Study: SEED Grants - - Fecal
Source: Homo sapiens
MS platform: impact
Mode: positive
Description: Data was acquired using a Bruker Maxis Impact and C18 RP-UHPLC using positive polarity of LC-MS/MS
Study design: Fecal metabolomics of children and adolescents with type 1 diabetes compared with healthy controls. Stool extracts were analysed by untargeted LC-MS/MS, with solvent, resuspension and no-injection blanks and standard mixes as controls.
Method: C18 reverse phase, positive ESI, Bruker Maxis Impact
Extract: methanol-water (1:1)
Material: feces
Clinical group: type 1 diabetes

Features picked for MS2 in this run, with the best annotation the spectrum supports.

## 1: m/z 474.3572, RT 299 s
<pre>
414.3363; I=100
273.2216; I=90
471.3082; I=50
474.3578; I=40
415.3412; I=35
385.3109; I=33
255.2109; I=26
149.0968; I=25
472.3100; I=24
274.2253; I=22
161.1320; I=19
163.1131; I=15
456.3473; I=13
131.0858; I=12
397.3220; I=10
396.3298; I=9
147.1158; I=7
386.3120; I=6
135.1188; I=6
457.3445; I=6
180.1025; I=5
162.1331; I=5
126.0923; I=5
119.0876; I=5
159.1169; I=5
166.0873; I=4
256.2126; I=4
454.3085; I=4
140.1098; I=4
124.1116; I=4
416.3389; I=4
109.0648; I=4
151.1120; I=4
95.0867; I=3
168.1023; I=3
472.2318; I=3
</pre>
The ion is C29H48NO4+. Class: Steroids and steroid derivatives.
Annotated peaks: 126.0923 C7H12NO+ | 131.0858 C10H11+ | 149.0968 C10H13O+ | 159.1169 C12H15+ | 163.1131 C11H15O+ | 166.0873 C9H12NO2+ | 180.1025 C10H14NO2+ | 255.2109 C19H27+ | 273.2216 C19H29O+ | 385.3109 C26H41O2+ (loss of C3H7NO2) | 396.3298 C27H42NO+ (loss of C2H6O3) | 414.3363 C27H44NO2+ (loss of C2H4O2) | 456.3473 C29H46NO3+ (loss of H2O) | 474.3578 C29H48NO4+ (precursor)

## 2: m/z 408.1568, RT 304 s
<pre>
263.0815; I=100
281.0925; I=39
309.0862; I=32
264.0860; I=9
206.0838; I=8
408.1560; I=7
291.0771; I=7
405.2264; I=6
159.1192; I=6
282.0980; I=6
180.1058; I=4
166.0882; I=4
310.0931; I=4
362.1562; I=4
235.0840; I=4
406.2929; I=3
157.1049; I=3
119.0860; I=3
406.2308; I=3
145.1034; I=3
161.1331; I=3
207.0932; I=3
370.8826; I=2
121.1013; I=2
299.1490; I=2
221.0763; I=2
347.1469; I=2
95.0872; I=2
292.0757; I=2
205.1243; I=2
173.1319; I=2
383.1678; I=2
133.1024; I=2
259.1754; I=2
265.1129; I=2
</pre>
Ion C22H22N3O5+, likely [M+H]+ of C22H21N3O5; structure open.
Chance of each structure for C22H21N3O5 [M+H]+: CC(C)C(NC(=O)c1cc2c([nH]c3ccccc32)c(-c2ccc(CO)o2)n1)C(=O)O (in silico): 0.23 | something else: 0.77
Annotated peaks: 166.0882 C9H12NO2+ | 206.0838 C11H12NO3+ | 263.0815 C16H11N2O2+ (loss of C6H11NO3) | 281.0925 C16H13N2O3+ (loss of C6H9NO2) | 291.0771 C17H11N2O3+ (loss of C5H11NO2) | 309.0862 C17H13N2O4+ (loss of C5H9NO) | 408.1560 C22H22N3O5+ (precursor)

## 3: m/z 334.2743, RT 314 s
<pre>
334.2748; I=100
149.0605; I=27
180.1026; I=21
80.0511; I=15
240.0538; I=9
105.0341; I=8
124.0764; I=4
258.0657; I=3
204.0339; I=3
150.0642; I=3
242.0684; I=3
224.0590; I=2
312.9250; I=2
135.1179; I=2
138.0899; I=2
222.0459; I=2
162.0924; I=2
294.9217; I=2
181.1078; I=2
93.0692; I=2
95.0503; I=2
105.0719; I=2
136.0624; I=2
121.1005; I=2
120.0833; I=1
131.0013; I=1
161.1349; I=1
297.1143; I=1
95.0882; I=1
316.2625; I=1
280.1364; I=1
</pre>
The ion is C21H36NO2+.
Annotated peaks: 80.0511 C5H6N+ | 93.0692 C7H9+ | 95.0503 C6H7O+ | 105.0341 C7H5O+ | 121.1005 C9H13+ | 124.0764 C7H10NO+ | 135.1179 C10H15+ (loss of C11H21NO2) | 149.0605 C9H9O2+ (loss of C12H27N) | 162.0924 C10H12NO+ (loss of C11H24O) | 180.1026 C10H14NO2+ (loss of C11H22) | 334.2748 C21H36NO2+ (precursor)

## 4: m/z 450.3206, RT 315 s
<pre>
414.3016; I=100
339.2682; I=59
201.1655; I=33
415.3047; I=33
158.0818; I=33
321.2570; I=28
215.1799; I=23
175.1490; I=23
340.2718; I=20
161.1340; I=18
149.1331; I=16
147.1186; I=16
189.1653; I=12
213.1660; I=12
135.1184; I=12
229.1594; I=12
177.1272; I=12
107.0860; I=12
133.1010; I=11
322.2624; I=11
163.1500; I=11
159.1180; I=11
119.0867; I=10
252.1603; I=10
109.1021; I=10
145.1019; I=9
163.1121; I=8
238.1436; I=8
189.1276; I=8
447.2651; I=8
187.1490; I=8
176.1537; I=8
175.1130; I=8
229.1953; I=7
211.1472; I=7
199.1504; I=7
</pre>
[M+H]+ of C26H43NO5. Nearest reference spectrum Glycoursodeoxycholic acid, CC(CCC(O)=NCC(=O)O)C1CCC2C3C(O)CC4CC(O)CCC4(C)C3CCC12C; the fit is partial, so an isomer is as likely. Ambiguous: glycodeoxycholic acid (CC(CCC(=O)NCC(=O)O)C1CCC2C3CCC4CC(O)CCC4(C)C3CC(O)C12C) fits too.
Annotated peaks: 107.0860 C8H11+ | 109.1021 C8H13+ | 119.0867 C9H11+ | 133.1010 C10H13+ | 135.1184 C10H15+ | 145.1019 C11H13+ | 147.1186 C11H15+ | 149.1331 C11H17+ | 158.0818 C7H12NO3+ | 159.1180 C12H15+ | 161.1340 C12H17+ | 163.1121 C11H15O+ | 163.1500 C12H19+ | 175.1130 C12H15O+ | 175.1490 C13H19+ | 177.1272 C12H17O+ | 187.1490 C14H19+ | 189.1653 C14H21+ | 199.1504 C15H19+ | 201.1655 C15H21+ | 213.1660 C16H21+ | 215.1799 C16H23+ | 229.1594 C16H21O+ | 229.1953 C17H25+ | 238.1436 C13H20NO3+ | 252.1603 C14H22NO3+ (loss of C12H22O2) | 321.2570 C24H33+ (loss of C2H11NO5) | 339.2682 C24H35O+ (loss of C2H9NO4) | 414.3016 C26H40NO3+ (loss of 2 H2O)

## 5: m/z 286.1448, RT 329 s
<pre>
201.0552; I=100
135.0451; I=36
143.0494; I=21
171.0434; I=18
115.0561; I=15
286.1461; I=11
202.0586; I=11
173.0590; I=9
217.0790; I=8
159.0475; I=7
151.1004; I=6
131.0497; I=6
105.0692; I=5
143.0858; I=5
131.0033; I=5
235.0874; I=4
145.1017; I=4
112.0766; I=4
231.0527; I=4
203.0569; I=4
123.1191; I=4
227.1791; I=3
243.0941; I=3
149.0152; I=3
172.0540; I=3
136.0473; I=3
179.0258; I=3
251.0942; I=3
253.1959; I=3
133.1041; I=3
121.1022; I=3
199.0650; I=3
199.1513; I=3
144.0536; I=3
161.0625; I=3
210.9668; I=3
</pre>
The ion is C17H20NO3+.
Annotated peaks: 105.0692 C8H9+ (loss of C9H11NO3) | 131.0497 C9H7O+ (loss of C8H13NO2) | 135.0451 C8H7O2+ (loss of C9H13NO) | 143.0494 C10H7O+ (loss of C7H13NO2) | 143.0858 C11H11+ (loss of C6H9NO3) | 145.1017 C11H13+ (loss of C6H7NO3) | 201.0552 C12H9O3+ (loss of C5H11N) | 286.1461 C17H20NO3+ (precursor)
